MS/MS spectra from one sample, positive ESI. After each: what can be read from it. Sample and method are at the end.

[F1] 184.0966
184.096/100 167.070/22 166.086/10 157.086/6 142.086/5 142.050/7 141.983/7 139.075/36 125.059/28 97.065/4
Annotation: Ion formula C9H14NO3+; adduct and structure open. Eluted at 532 s.
Assigned peaks: 97.065 C6H9O+ loss of C3H5NO2 | 125.059 C7H9O2+ loss of C2H5NO | 139.075 C8H11O2+ loss of CH3NO | 142.050 C6H8NO3+ loss of C3H6 | 142.086 C7H12NO2+ loss of C2H2O | 157.086 C8H13O3+ loss of HCN | 166.086 C9H12NO2+ loss of H2O | 167.070 C9H11O3+ loss of NH3 | 184.096 C9H14NO3+ precursor
Possible structures for C9H13NO3 [M+H]+ (probability): 3-Aipta, CC(=O)C1=C(O)C(C(C)C)NC1=O: 0.10 | other: 0.90

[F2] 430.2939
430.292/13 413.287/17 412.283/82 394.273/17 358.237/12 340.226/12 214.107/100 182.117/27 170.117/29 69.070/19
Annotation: Level 2: C26H39NO4 | [M+H]+ | CCC(C)c1c(O)c(C(=O)C2C3C(C)CC(C)CC3C=CC2C2(C)OC2C)c(O)n1C Stereochemistry is not determined. Eluted at 535 s.
Assigned peaks: 69.070 C5H9+ | 170.117 C9H16NO2+ from *c1c(O)c(C(C)CC)n(C)c1O | 182.117 C10H16NO2+ | 214.107 C10H16NO4+ | 340.226 C22H30NO2+ loss of C4H10O2 | 358.237 C22H32NO3+ from *C1C=CC2CC(C)CC(C)C2C1C(=O)c1c(O)c(C(C)CC)n(C)c1O | 394.273 C26H36NO2+ loss of 2 H2O | 412.283 C26H38NO3+ loss of H2O | 430.292 C26H40NO4+ precursor

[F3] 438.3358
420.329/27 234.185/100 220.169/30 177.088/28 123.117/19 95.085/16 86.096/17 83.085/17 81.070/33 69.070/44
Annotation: Ion formula probably C29H44NO2+. Eluted at 535 s.
Assigned peaks: 69.070 C5H9+ | 81.070 C6H9+ | 83.085 C6H11+ | 86.096 C5H12N+ | 95.085 C7H11+ | 123.117 C9H15+ | 220.169 C14H22NO+ | 234.185 C15H24NO+

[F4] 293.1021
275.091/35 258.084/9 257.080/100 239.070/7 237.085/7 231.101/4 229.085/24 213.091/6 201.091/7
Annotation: Level 3: C15H16O6 | [M+H]+ | Altenuene or isomer | COc1cc(O)c2c(c1)C1=CC(O)C(O)CC1(C)OC2=O. Belongs to Organoheterocyclic compounds > Benzopyrans. Eluted at 537 s.
Assigned peaks: 201.091 C13H13O2+ loss of C2H4O4 | 213.091 C14H13O2+ loss of CH4O4 | 229.085 C14H13O3+ loss of CH2O2 + H2O | 231.101 C14H15O3+ loss of CH2O3 | 239.070 C15H11O3+ loss of 3 H2O | 257.080 C15H13O4+ loss of 2 H2O | 275.091 C15H15O5+ loss of H2O

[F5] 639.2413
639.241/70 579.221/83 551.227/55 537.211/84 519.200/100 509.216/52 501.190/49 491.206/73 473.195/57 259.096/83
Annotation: [M+H]+ of C34H38O12; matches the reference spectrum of CC(=O)OC1(C)C(=O)C2=COC3(C=C2C(=C2C(=O)C(C)(OC(C)=O)C(=O)C4=COC5(CCCC(C)O5)CC42)C1=O)CCCC(C)O3. Eluted at 538 s.
Assigned peaks: 259.096 C15H15O4+ | 473.195 C29H29O6+ | 491.206 C29H31O7+ | 501.190 C30H29O7+ | 509.216 C29H33O8+ | 519.200 C30H31O8+ | 537.211 C30H33O9+ | 551.227 C31H35O9+ loss of C3H4O3 | 579.221 C32H35O10+ loss of C2H4O2 | 639.241 C34H39O12+ precursor

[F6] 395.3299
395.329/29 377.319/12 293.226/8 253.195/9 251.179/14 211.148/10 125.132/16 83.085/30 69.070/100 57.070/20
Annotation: Ion formula C28H43O+; adduct and structure open. Class: Steroids and steroid derivatives. Eluted at 539 s.
Assigned peaks: 57.070 C4H9+ | 69.070 C5H9+ | 83.085 C6H11+ | 125.132 C9H17+ | 211.148 C16H19+ | 251.179 C19H23+ | 253.195 C19H25+ | 293.226 C22H29+ | 377.319 C28H41+ loss of H2O | 395.329 C28H43O+ precursor

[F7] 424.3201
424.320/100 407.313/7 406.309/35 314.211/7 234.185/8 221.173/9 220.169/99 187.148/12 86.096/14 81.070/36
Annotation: Ion formula C28H42NO2+; adduct and structure open. Eluted at 541 s.
Assigned peaks: 81.070 C6H9+ | 86.096 C5H12N+ | 187.148 C14H19+ | 220.169 C14H22NO+ | 234.185 C15H24NO+ | 314.211 C20H28NO2+ | 406.309 C28H40NO+ loss of H2O | 424.320 C28H42NO2+ precursor

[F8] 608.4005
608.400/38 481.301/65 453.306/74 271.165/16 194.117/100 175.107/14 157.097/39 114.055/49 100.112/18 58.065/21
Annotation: C31H54N5O7+; most likely C31H53N5O7 as [M+H]+. No structure assigned. Class: Peptidomimetics. Eluted at 542 s.
Assigned peaks: 58.065 C3H8N+ | 100.112 C6H14N+ | 114.055 C5H8NO2+ | 157.097 C7H13N2O2+ | 175.107 C7H15N2O3+ | 194.117 C11H16NO2+ | 271.165 C13H23N2O4+ | 453.306 C23H41N4O5+ | 481.301 C24H41N4O6+ | 608.400 C31H54N5O7+ precursor
Possible structures for C31H53N5O7 [M+H]+ (probability): CCC(C)C1NC(=O)C2CCCN2C(=O)C(C(C)CC)OC(=O)CCNC(=O)C(C)N(C)C(=O)C(C(C)CC)N(C)C1=O: 0.07 | CCC(C)C1N=C(O)C2CCCN2C(=O)C(CC(C)C)OC(=O)CCN=C(O)C(C)N(C)C(=O)C(C(C)CC)N(C)C1=O: 0.06 | other: 0.87

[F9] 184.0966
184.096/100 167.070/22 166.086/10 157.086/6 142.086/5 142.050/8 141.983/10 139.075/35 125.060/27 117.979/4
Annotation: Ion formula C9H14NO3+; adduct and structure open. Eluted at 542 s.
Assigned peaks: 125.060 C7H9O2+ loss of C2H5NO | 139.075 C8H11O2+ loss of CH3NO | 142.050 C6H8NO3+ loss of C3H6 | 142.086 C7H12NO2+ loss of C2H2O | 157.086 C8H13O3+ loss of HCN | 166.086 C9H12NO2+ loss of H2O | 167.070 C9H11O3+ loss of NH3 | 184.096 C9H14NO3+ precursor
Possible structures for C9H13NO3 [M+H]+ (probability): 3-Aipta, CC(=O)C1=C(O)C(C(C)C)NC1=O: 0.10 | other: 0.90

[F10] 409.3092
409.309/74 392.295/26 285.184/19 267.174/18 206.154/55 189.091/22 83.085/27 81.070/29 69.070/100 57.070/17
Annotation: Ion formula C28H41O2+; adduct and structure open. Eluted at 543 s.
Assigned peaks: 57.070 C4H9+ | 69.070 C5H9+ | 81.070 C6H9+ | 83.085 C6H11+ | 189.091 C12H13O2+ | 267.174 C19H23O+ | 285.184 C19H25O2+ | 409.309 C28H41O2+ precursor

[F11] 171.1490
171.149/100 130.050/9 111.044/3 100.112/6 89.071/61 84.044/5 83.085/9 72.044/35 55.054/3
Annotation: C9H19N2O+; most likely C9H18N2O as [M+H]+. No structure assigned. Eluted at 543 s.
Assigned peaks: 55.054 C4H7+ | 72.044 C3H6NO+ loss of C6H13N | 83.085 C6H11+ loss of C3H8N2O | 84.044 C4H6NO+ loss of C5H13N | 89.071 C3H9N2O+ loss of C6H10 | 100.112 C6H14N+ loss of C3H5NO | 171.149 C9H19N2O+ precursor
Possible structures for C9H18N2O [M+H]+ (probability): 3-Cyclohexyl-1,1-dimethylurea, CN(C)C(=O)NC1CCCCC1: 0.14 | other: 0.86

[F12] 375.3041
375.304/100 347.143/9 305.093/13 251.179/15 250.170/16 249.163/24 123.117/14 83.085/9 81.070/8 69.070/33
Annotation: Ion formula C28H39+; adduct and structure open. Eluted at 544 s.
Assigned peaks: 69.070 C5H9+ | 81.070 C6H9+ | 83.085 C6H11+ | 123.117 C9H15+ | 249.163 C19H21+ | 250.170 C19H22+• | 251.179 C19H23+ | 375.304 C28H39+ precursor

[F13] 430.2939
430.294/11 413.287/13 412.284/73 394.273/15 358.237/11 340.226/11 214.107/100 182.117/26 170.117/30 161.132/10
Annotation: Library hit: CCC(C)c1c(O)c(C(=O)C2C3C(C)CC(C)CC3C=CC2C2(C)OC2C)c(O)n1C; C26H39NO4; [M+H]+. Eluted at 546 s.
Assigned peaks: 161.132 C12H17+ | 170.117 C9H16NO2+ from *c1c(O)c(C(C)CC)n(C)c1O | 182.117 C10H16NO2+ | 214.107 C10H16NO4+ | 340.226 C22H30NO2+ loss of C4H10O2 | 358.237 C22H32NO3+ from *C1C=CC2CC(C)CC(C)C2C1C(=O)c1c(O)c(C(C)CC)n(C)c1O | 394.273 C26H36NO2+ loss of 2 H2O | 412.284 C26H38NO3+ loss of H2O | 430.294 C26H40NO4+ precursor

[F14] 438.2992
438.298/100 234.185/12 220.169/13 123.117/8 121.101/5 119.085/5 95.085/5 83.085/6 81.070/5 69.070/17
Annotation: Ion formula C28H40NO3+; adduct and structure open. Eluted at 547 s.
Assigned peaks: 69.070 C5H9+ | 81.070 C6H9+ | 83.085 C6H11+ | 95.085 C7H11+ | 119.085 C9H11+ | 121.101 C9H13+ | 123.117 C9H15+ | 220.169 C14H22NO+ | 234.185 C15H24NO+ | 438.298 C28H40NO3+ precursor

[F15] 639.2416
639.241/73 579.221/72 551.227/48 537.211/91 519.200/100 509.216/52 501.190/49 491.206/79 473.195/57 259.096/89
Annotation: C34H38O12, [M+H]+, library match (level 2). SMILES CC(=O)OC1(C)C(=O)C2=COC3(C=C2C(=C2C(=O)C(C)(OC(C)=O)C(=O)C4=COC5(CCCC(C)O5)CC42)C1=O)CCCC(C)O3 Stereochemistry is not determined. Eluted at 548 s.
Assigned peaks: 259.096 C15H15O4+ | 473.195 C29H29O6+ | 491.206 C29H31O7+ | 501.190 C30H29O7+ | 509.216 C29H33O8+ | 519.200 C30H31O8+ | 537.211 C30H33O9+ | 551.227 C31H35O9+ loss of C3H4O3 | 579.221 C32H35O10+ loss of C2H4O2 | 639.241 C34H39O12+ precursor

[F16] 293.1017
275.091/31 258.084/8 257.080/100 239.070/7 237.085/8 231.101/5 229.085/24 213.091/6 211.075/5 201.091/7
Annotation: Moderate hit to Altenuene, COc1cc(O)c2c(c1)C1=CC(O)C(O)CC1(C)OC2=O; C15H16O6 as [M+H]+. The formula is firmer than the structure. Belongs to Organoheterocyclic compounds / Benzopyrans. Eluted at 550 s.
Assigned peaks: 201.091 C13H13O2+ loss of C2H4O4 | 211.075 C14H11O2+ loss of CH6O4 | 213.091 C14H13O2+ loss of CH4O4 | 229.085 C14H13O3+ loss of CH2O2 + H2O | 231.101 C14H15O3+ loss of CH2O3 | 239.070 C15H11O3+ loss of 3 H2O | 257.080 C15H13O4+ loss of 2 H2O | 275.091 C15H15O5+ loss of H2O

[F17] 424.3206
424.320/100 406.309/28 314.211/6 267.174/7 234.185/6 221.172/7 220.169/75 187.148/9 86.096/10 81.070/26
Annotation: Ion formula C28H42NO2+; adduct and structure open. Eluted at 551 s.
Assigned peaks: 81.070 C6H9+ | 86.096 C5H12N+ | 187.148 C14H19+ | 220.169 C14H22NO+ | 234.185 C15H24NO+ | 267.174 C19H23O+ | 314.211 C20H28NO2+ | 406.309 C28H40NO+ loss of H2O | 424.320 C28H42NO2+ precursor

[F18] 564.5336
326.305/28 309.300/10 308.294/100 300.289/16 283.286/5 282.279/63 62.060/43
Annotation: C36H70NO3+; most likely C36H69NO3 as [M+H]+. No structure assigned. Class: Fatty Acyls. Eluted at 552 s.
Assigned peaks: 62.060 C2H8NO+ | 282.279 C18H36NO+ | 300.289 C18H38NO2+ | 308.294 C20H38NO+ | 326.305 C20H40NO2+
Possible structures for C36H69NO3 [M+H]+ (probability): N-hexadecanoyl-N-(2-hydroxyethyl)octadec-9-enamide, CCCCCCCCC=CCCCCCCCC(=O)N(CCO)C(=O)CCCCCCCCCCCCCCC: 0.19 | CCCCCCCCC=CCCCCCCCC(=O)NCCOC(=O)CCCCCCCCCCCCCCC (in silico): 0.10 | CCCCCCCCC=CCCCCCCCC(=O)OCCNC(=O)CCCCCCCCCCCCCCC (in silico): 0.07 | other: 0.64

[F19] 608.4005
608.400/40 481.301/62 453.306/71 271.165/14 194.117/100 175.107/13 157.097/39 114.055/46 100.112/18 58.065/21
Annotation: C31H54N5O7+; most likely C31H53N5O7 as [M+H]+. No structure assigned. Class: Peptidomimetics. Eluted at 553 s.
Assigned peaks: 58.065 C3H8N+ | 100.112 C6H14N+ | 114.055 C5H8NO2+ | 157.097 C7H13N2O2+ | 175.107 C7H15N2O3+ | 194.117 C11H16NO2+ | 271.165 C13H23N2O4+ | 453.306 C23H41N4O5+ | 481.301 C24H41N4O6+ | 608.400 C31H54N5O7+ precursor
Possible structures for C31H53N5O7 [M+H]+ (probability): CCC(C)C1NC(=O)C2CCCN2C(=O)C(C(C)CC)OC(=O)CCNC(=O)C(C)N(C)C(=O)C(C(C)CC)N(C)C1=O: 0.07 | CCC(C)C1N=C(O)C2CCCN2C(=O)C(CC(C)C)OC(=O)CCN=C(O)C(C)N(C)C(=O)C(C(C)CC)N(C)C1=O: 0.06 | other: 0.87

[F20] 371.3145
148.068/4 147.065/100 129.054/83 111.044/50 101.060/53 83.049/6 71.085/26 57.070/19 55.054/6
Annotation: Putatively Di(2-ethylhexyl) adipate (C22H42O4, [M+H]+): CCCCC(CC)COC(=O)CCCCC(=O)OCC(CC)CCCC. Belongs to Lipids and lipid-like molecules / Fatty Acyls. Eluted at 554 s.
Assigned peaks: 55.054 C4H7+ | 57.070 C4H9+ from *CCCC | 71.085 C5H11+ | 83.049 C5H7O+ | 101.060 C5H9O2+ | 111.044 C6H7O2+ | 129.054 C6H9O3+ | 147.065 C6H11O4+

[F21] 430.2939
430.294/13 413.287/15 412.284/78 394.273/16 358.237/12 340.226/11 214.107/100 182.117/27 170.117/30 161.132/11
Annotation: [M+H]+ of C26H39NO4; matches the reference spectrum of CCC(C)c1c(O)c(C(=O)C2C3C(C)CC(C)CC3C=CC2C2(C)OC2C)c(O)n1C. Eluted at 556 s.
Assigned peaks: 161.132 C12H17+ | 170.117 C9H16NO2+ from *c1c(O)c(C(C)CC)n(C)c1O | 182.117 C10H16NO2+ | 214.107 C10H16NO4+ | 340.226 C22H30NO2+ loss of C4H10O2 | 358.237 C22H32NO3+ from *C1C=CC2CC(C)CC(C)C2C1C(=O)c1c(O)c(C(C)CC)n(C)c1O | 394.273 C26H36NO2+ loss of 2 H2O | 412.284 C26H38NO3+ loss of H2O | 430.294 C26H40NO4+ precursor

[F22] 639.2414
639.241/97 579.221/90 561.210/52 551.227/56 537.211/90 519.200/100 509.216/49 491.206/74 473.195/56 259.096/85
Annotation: C34H38O12, [M+H]+, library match (level 2). SMILES O=C1C(=C2C(=O)C(C)(OC(C)=O)C(=O)C3=COC4(C=C32)CCCC(C)O4)C2CC3(CCCC(C)O3)OC=C2C(=O)C1(C)OC(C)=O. Eluted at 559 s.
Assigned peaks: 259.096 C15H15O4+ | 473.195 C29H29O6+ | 491.206 C29H31O7+ | 509.216 C29H33O8+ | 519.200 C30H31O8+ | 537.211 C30H33O9+ | 551.227 C31H35O9+ loss of C3H4O3 | 561.210 C32H33O9+ loss of C2H6O3 | 579.221 C32H35O10+ loss of C2H4O2 | 639.241 C34H39O12+ precursor

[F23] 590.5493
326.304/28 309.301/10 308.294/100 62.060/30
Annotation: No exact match. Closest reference: Cer 36:2;O2 ([M+H-H2O]+ 546.5245), shifted by +44.0262 (+C2H4O). That gives C38H72NO3+. The scaffold is a hypothesis. Eluted at 560 s.
Assigned peaks: 308.294 C20H38NO+ | 326.304 C20H40NO2+

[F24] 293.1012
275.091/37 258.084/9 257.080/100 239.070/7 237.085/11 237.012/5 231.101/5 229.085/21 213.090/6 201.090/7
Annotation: C15H16O6, [M+H]+: Altenuene or an isomer (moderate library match). COc1cc(O)c2c(c1)C1=CC(O)C(O)CC1(C)OC2=O. Belongs to Benzopyrans. Eluted at 561 s.
Assigned peaks: 201.090 C13H13O2+ loss of C2H4O4 | 213.090 C14H13O2+ loss of CH4O4 | 229.085 C14H13O3+ loss of CH2O2 + H2O | 231.101 C14H15O3+ loss of CH2O3 | 239.070 C15H11O3+ loss of 3 H2O | 257.080 C15H13O4+ loss of 2 H2O | 275.091 C15H15O5+ loss of H2O

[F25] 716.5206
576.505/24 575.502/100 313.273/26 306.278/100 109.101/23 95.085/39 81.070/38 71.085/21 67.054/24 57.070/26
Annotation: Fragments are those of a phosphatidylethanolamine. Mass fits PE 34:2, C39H74NO8P, as [M+H]+. Sum composition; the individual chains are not resolved. Eluted at 561 s.
Assigned peaks: 57.070 C4H9+ | 67.054 C5H7+ | 71.085 C5H11+ | 81.070 C6H9+ | 95.085 C7H11+ | 109.101 C8H13+ | 306.278 C20H36NO+ | 313.273 C19H37O3+ | 575.502 C37H67O4+

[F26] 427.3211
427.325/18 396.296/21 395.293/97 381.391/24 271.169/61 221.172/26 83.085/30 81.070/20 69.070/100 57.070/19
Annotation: C28H43O3+; most likely C28H42O3 as [M+H]+. No structure assigned. Eluted at 561 s.
Assigned peaks: 57.070 C4H9+ | 69.070 C5H9+ | 81.070 C6H9+ | 83.085 C6H11+ | 271.169 C18H23O2+ | 395.293 C27H39O2+ loss of CH4O

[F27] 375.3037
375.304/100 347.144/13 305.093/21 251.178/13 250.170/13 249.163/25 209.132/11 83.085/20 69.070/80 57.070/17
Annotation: Ion formula C28H39+; adduct and structure open. Eluted at 562 s.
Assigned peaks: 57.070 C4H9+ | 69.070 C5H9+ | 83.085 C6H11+ | 209.132 C16H17+ | 249.163 C19H21+ | 250.170 C19H22+• | 251.178 C19H23+ | 375.304 C28H39+ precursor

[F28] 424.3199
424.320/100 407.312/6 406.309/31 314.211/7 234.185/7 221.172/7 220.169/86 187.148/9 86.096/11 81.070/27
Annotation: Ion formula C28H42NO2+; adduct and structure open. Eluted at 562 s.
Assigned peaks: 81.070 C6H9+ | 86.096 C5H12N+ | 187.148 C14H19+ | 220.169 C14H22NO+ | 234.185 C15H24NO+ | 314.211 C20H28NO2+ | 406.309 C28H40NO+ loss of H2O | 424.320 C28H42NO2+ precursor

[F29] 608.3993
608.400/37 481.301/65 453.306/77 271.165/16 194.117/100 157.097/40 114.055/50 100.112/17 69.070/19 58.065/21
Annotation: C31H54N5O7+; most likely C31H53N5O7 as [M+H]+. No structure assigned. Class: Peptidomimetics. Eluted at 563 s.
Assigned peaks: 58.065 C3H8N+ | 69.070 C5H9+ | 100.112 C6H14N+ | 114.055 C5H8NO2+ | 157.097 C7H13N2O2+ | 194.117 C11H16NO2+ | 271.165 C13H23N2O4+ | 453.306 C23H41N4O5+ | 481.301 C24H41N4O6+ | 608.400 C31H54N5O7+ precursor
Possible structures for C31H53N5O7 [M+H]+ (probability): CCC(C)C1NC(=O)C2CCCN2C(=O)C(C(C)CC)OC(=O)CCNC(=O)C(C)N(C)C(=O)C(C(C)CC)N(C)C1=O: 0.07 | CCC(C)C1N=C(O)C2CCCN2C(=O)C(CC(C)C)OC(=O)CCN=C(O)C(C)N(C)C(=O)C(C(C)CC)N(C)C1=O: 0.06 | other: 0.87

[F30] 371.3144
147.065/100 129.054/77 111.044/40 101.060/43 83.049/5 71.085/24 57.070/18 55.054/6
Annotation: [M+H]+, C22H42O4, CCCCC(CC)COC(=O)CCCCC(=O)OCC(CC)CCCC, Di(2-ethylhexyl) adipate [level 2]. (Lipids and lipid-like molecules > Fatty Acyls). Eluted at 565 s.
Assigned peaks: 55.054 C4H7+ | 57.070 C4H9+ from *CCCC | 71.085 C5H11+ | 101.060 C5H9O2+ | 111.044 C6H7O2+ | 129.054 C6H9O3+ | 147.065 C6H11O4+

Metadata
Species: Alternaria
Acquired on: Q Exactive
Study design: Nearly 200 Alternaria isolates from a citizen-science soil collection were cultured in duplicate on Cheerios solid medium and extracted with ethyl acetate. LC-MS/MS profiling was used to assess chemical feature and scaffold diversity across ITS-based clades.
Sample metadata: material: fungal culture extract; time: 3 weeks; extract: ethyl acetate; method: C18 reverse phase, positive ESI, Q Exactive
Study: Chemical and Genetic Fungal Diversity
